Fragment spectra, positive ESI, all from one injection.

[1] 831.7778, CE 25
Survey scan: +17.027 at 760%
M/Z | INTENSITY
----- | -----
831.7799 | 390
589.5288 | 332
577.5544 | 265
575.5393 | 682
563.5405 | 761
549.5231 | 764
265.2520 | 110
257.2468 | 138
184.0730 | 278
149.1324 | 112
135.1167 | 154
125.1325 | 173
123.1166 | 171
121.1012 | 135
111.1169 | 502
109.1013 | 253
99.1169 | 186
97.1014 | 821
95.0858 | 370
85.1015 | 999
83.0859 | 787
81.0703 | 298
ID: Fragments: 97.1014 C7H13+, 85.1015 C6H13+. Tentative composition C54H103O5+. Retention time: 17.9 min.

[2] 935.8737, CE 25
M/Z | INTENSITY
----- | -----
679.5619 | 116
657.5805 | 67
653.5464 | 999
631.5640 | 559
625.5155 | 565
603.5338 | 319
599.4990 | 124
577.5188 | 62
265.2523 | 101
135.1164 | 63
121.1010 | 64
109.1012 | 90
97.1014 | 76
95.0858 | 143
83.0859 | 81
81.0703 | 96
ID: Ion formula C58H115N2O6+; adduct and structure open. Another ion of the same compound would help confirm this. Retention time: 17.9 min.

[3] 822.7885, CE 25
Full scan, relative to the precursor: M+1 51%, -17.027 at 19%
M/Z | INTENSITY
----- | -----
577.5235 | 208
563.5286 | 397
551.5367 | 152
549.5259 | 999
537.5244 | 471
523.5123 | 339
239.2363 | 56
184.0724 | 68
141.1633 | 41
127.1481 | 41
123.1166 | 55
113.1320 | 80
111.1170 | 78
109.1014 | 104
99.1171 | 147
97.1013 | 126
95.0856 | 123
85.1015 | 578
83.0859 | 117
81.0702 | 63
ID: Main product ions: 549.5259 C36H69O3+, 537.5244 C35H69O3+, 99.1171 C7H15+, 85.1015 C6H13+. Ion formula C52H104NO5+; adduct and structure open. Retention time: 17.9 min.

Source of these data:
Organism: Homo sapiens
MS platform: ABI Sciex 6600 TripleTOF
Material: Cultured cells
Genotype: circLARP2 knockout
Strain: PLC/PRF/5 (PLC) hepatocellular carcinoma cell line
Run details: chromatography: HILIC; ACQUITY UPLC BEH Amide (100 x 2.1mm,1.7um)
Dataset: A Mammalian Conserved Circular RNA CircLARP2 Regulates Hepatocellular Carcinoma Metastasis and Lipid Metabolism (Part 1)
